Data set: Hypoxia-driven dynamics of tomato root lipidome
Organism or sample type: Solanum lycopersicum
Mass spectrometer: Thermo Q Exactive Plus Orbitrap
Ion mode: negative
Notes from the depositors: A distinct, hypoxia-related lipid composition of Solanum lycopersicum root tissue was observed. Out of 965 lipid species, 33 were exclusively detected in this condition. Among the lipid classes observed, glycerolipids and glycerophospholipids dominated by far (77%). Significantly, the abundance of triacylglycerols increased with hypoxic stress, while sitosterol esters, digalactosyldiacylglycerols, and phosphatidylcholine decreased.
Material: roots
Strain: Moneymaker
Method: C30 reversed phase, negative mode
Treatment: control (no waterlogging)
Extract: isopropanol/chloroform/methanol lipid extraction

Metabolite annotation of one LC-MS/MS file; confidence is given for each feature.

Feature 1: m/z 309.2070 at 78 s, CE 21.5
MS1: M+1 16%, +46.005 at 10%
99.0072  165
137.0959  317
155.1066  85 C9H15O2-
171.1016  810 C9H15O3-
193.1233  67 C12H17O2-
209.1168  66
209.1534  95
219.1744  62 C15H23O- (C3H6O3 lost)
291.1968  468 C18H27O3- (H2O lost)
309.2073  1000 precursor
Composition C18H29O4-; not identified further. Estimated probability 1.00.

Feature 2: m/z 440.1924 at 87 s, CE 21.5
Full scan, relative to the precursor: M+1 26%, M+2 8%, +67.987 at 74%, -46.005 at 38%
70.9233  87
84.9740  21
217.8384  23
294.1720  26
334.1659  1000 C18H24NO5-
394.1868  234 C20H28NO7- (CH2O2 lost)
Composition C21H30NO9-; not identified further. Estimated probability 1.00.

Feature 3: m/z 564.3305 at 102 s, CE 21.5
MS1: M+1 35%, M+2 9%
56.0355  54
242.0793  25
279.2011  23
279.2327  953 C18H31O2-
504.3092  1000 C25H47NO7P- (C2H4O2 lost)
Level 3: LPC 18:2 | C26H50NO7P | [M+HCOO]-. The chain is known only by its carbons and double bonds.

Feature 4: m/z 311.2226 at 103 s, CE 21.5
183.0123  131
185.1176  201 C10H17O3-
293.2116  1000 C18H29O3- (H2O lost)
311.2258  704 precursor
Composition C18H31O4-; not identified further. Estimated probability 1.00.

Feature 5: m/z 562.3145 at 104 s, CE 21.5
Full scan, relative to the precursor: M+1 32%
69.9666  267
109.1258  25
157.9782  24
207.1345  29
277.2169  494 C18H29O2-
341.0495  25
389.3498  27
502.2937  1000 C25H45NO7P- (C2H4O2 lost)
[M+HCOO]- of LPC 18:3, C26H48NO7P (rule-based lipid annotation).

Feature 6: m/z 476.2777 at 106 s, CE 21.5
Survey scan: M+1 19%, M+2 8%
52.9208  20
214.0483  35
279.2004  21
279.2328  1000 C18H31O2-
476.2780  351 precursor
lysophosphatidylethanolamine; LPE 18:2; C23H44NO7P; [M-H]-. The chain is known only by its carbons and double bonds.

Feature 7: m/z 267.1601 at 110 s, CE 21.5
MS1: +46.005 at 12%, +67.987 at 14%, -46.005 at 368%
221.1541  1000 C14H21O2- (CH2O2 lost)
223.1718  85
267.1613  141 precursor
Composition C15H23O4-; not identified further. Estimated probability 0.99.

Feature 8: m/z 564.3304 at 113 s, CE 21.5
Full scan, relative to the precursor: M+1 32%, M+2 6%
56.0356  57
224.0685  21
242.0796  28
279.2327  668 C18H31O2-
504.3093  1000 C25H47NO7P- (C2H4O2 lost)
lysophosphatidylcholine; LPC 18:2; C26H50NO7P; [M+HCOO]-.

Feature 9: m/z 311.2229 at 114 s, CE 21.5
117.9516  104
185.1167  202
216.1434  103
265.2167  95 C17H29O2- (CH2O2 lost)
290.8848  93
293.2116  1000 C18H29O3- (H2O lost)
311.2225  403 precursor
Composition C18H31O4-; not identified further. Estimated probability 0.99.

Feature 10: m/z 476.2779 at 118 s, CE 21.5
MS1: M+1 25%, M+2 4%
52.9208  22
196.0370  26
214.0477  29
279.2326  1000 C18H31O2-
476.2780  385 precursor
C23H43NO7P-; most likely C23H44NO7P as [M-H]-. No structure assigned. Class: Glycerophospholipids. Estimated probability 1.00.

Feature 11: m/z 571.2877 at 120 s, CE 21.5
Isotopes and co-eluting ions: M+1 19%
152.9953  40 C3H6O5P-
183.1612  25
241.0121  40 C6H10O8P-
244.1794  24
255.2327  55 C16H31O2-
327.0263  29
571.2889  1000 precursor
Lipid: LPI 16:0 (C25H49O12P, [M-H]-). The spectrum gives chain length, not branching or attachment site.

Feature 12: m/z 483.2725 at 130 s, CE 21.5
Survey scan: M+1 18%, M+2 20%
206.8374  65
227.0321  115 C6H12O7P-
255.2331  458 C16H31O2-
483.2727  1000 precursor
Composition C22H44O9P-; not identified further. Class: Glycerophospholipids. Estimated probability 0.97.

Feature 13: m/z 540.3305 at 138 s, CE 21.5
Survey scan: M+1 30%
74.9610  23
126.8731  25
149.8686  25
168.0082  22
255.2325  316 C16H31O2-
410.7472  23
480.3090  1000 C23H47NO7P- (C2H4O2 lost)
480.3799  34
lysophosphatidylcholine; LPC 16:0; C24H50NO7P; [M+HCOO]-.

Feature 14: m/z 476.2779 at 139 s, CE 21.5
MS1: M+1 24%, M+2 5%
52.9208  43
196.0370  68 C5H11NO5P-
279.2326  1000 C18H31O2-
476.2778  756 precursor
C23H43NO7P-; most likely C23H44NO7P as [M-H]-. No structure assigned. Class: Glycerophospholipids. Estimated probability 1.00.

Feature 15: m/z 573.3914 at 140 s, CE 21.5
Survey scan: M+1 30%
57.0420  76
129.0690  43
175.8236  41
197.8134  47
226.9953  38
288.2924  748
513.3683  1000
Unassigned.

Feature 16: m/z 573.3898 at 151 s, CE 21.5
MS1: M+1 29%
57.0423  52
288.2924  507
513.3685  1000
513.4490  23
No annotation.

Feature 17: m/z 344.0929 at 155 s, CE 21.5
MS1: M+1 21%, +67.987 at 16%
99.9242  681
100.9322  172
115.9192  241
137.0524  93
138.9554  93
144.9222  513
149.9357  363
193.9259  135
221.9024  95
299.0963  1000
No confident match or formula.

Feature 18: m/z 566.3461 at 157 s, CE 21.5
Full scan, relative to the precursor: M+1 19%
102.0776  52
281.2485  546 C18H33O2-
485.9848  52
506.3246  1000 C25H49NO7P- (C2H4O2 lost)
532.3660  61
lysophosphatidylcholine; LPC 18:1; C26H52NO7P; [M+HCOO]-. Double-bond position and branching are not determined.

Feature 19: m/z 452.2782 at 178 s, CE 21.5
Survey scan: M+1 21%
130.0928  31
137.0751  29
196.0374  77 C5H11NO5P-
255.2325  1000 C16H31O2-
381.7164  29
452.2781  837 precursor
Level 3: LPE 16:0 | C21H44NO7P | [M-H]-. Branching and the place of the chain on the backbone are not determined.

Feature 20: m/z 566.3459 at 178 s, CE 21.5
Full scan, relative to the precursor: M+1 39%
95.8963  29
102.9788  32
281.2483  332 C18H33O2-
436.7934  41
506.2498  69
506.3245  1000 C25H49NO7P- (C2H4O2 lost)
LPC 18:1, C26H52NO7P, [M+HCOO]-; lysophosphatidylcholine by its class-specific fragments. The chain is known only by its carbons and double bonds.

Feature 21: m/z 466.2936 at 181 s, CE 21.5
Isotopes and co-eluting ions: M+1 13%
94.9803  31
126.9494  42
196.0374  81 C5H11NO5P-
241.8653  33
269.2483  997 C17H33O2-
450.6792  33
466.2932  1000 precursor
LPE 17:0, C22H46NO7P, [M-H]-; lysophosphatidylethanolamine by its class-specific fragments.

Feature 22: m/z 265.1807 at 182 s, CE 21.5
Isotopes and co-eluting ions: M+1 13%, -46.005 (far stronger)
71.0478  78
71.0521  174
104.0694  51
219.1745  1000 C15H23O- (CH2O2 lost)
Composition C16H25O3-; not identified further. Estimated probability 0.99.

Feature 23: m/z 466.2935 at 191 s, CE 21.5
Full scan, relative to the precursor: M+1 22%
70.0509  157
196.0370  79 C5H11NO5P-
269.2484  859 C17H33O2-
316.8333  20
466.2934  1000 precursor
Lipid: LPE 17:0 (C22H46NO7P, [M-H]-).

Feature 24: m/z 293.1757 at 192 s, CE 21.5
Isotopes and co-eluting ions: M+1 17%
134.8937  152
164.9213  62
200.8578  654
220.1462  116 C14H20O2-•
221.1542  753 C14H21O2- (C3H4O2 lost)
236.1047  1000 C13H16O4-•
261.2722  60
293.1771  748 precursor
C17H25O4-; most likely C17H26O4 as [M-H]-. No structure assigned. Estimated probability 0.94.
Chance of each structure for C17H26O4 [M-H]-: CC(C)(C)C1=CC(O)(CCC(=O)O)C=C(C(C)(C)C)C1=O, p=0.35; CCOC(=O)C1=CC(O)(C(C)(C)C)C(=O)C(C(C)(C)C)=C1, p=0.04; (3,5-ditert-butyl-4-hydroxyphenyl) 3-hydroxypropanoate, CC(C)(C)c1cc(OC(=O)CCO)cc(C(C)(C)C)c1O, p=0.04; something else, p=0.57

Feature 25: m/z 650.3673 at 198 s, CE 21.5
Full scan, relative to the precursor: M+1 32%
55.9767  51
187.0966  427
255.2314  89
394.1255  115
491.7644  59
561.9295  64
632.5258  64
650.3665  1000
No confident match or formula.

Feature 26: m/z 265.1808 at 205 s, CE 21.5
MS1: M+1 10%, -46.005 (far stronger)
57.9888  33
160.2012  34
208.8518  29
219.1747  1000 C15H23O- (CH2O2 lost)
Composition C16H25O3-; not identified further. Estimated probability 0.99.

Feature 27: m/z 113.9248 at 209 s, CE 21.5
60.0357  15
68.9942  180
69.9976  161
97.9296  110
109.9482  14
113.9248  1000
No annotation.

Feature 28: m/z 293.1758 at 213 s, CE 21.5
200.8577  521
220.1466  118 C14H20O2-•
221.1538  681 C14H21O2- (C3H4O2 lost)
236.1049  1000 C13H16O4-•
293.1764  643 precursor
Composition C17H25O4-; not identified further. Estimated probability 0.99.

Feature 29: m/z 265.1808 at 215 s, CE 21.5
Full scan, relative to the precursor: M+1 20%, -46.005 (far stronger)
109.8531  58
150.9545  64
219.1747  1000 C15H23O- (CH2O2 lost)
Composition C16H25O3-; not identified further. Estimated probability 0.99.

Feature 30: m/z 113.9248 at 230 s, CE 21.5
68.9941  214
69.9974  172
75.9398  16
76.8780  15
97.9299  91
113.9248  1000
Not annotated.

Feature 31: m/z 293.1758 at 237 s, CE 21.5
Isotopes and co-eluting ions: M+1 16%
71.0125  99
200.8580  521
216.0490  75
220.1465  115 C14H20O2-•
221.1539  633 C14H21O2- (C3H4O2 lost)
236.1046  1000 C13H16O4-•
293.1764  438 precursor
C17H25O4-; most likely C17H26O4 as [M-H]-. No structure assigned. Estimated probability 0.96.
Chance of each structure for C17H26O4 [M-H]-: CC(C)(C)C1=CC(O)(CCC(=O)O)C=C(C(C)(C)C)C1=O, p=0.36; CCOC(=O)C1=CC(O)(C(C)(C)C)C(=O)C(C(C)(C)C)=C1, p=0.04; (3,5-ditert-butyl-4-hydroxyphenyl) 3-hydroxypropanoate, CC(C)(C)c1cc(OC(=O)CCO)cc(C(C)(C)C)c1O, p=0.04; something else, p=0.56

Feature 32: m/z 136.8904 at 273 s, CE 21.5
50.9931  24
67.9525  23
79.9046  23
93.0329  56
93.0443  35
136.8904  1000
Unassigned.

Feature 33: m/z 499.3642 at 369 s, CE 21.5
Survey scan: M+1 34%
125.0955  583
187.0971  400 C9H15O4-
243.1238  492 C12H19O5-
255.2319  620 C16H31O2-
261.1339  746 C12H21O6-
267.0083  99
447.4961  116
499.3629  1000 precursor
Composition C28H51O7-; not identified further. Class: Glycerolipids. Estimated probability 1.00.

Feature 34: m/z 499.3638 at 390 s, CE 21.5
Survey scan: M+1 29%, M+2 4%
69.9348  45
125.0958  772
187.0966  311 C9H15O4-
243.1235  592 C12H19O5-
255.2325  810 C16H31O2-
261.1341  684 C12H21O6-
499.3632  1000 precursor
Composition C28H51O7-; not identified further. Class: Glycerolipids. Estimated probability 1.00.

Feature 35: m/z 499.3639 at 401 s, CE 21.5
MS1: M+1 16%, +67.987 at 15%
51.0413  252
57.0557  250
109.8509  237
125.0956  614
187.0966  317 C9H15O4-
243.1231  754 C12H19O5-
255.2319  924 C16H31O2-
261.1339  611 C12H21O6-
499.3642  1000 precursor
Composition C28H51O7-; not identified further. Estimated probability 1.00.

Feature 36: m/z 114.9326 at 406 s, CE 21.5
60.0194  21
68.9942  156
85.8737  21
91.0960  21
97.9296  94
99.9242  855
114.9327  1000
No confident match or formula.

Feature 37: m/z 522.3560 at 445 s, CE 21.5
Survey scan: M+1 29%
58.0406  47
196.0369  86 C5H11NO5P-
325.3114  611 C21H41O2-
344.3176  55
451.9320  58
522.3559  1000 precursor
LPE 21:0, C26H54NO7P, [M-H]-; lysophosphatidylethanolamine by its class-specific fragments.

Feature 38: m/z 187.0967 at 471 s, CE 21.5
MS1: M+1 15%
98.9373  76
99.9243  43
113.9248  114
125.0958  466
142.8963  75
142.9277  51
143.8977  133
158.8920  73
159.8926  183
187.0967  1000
No annotation.
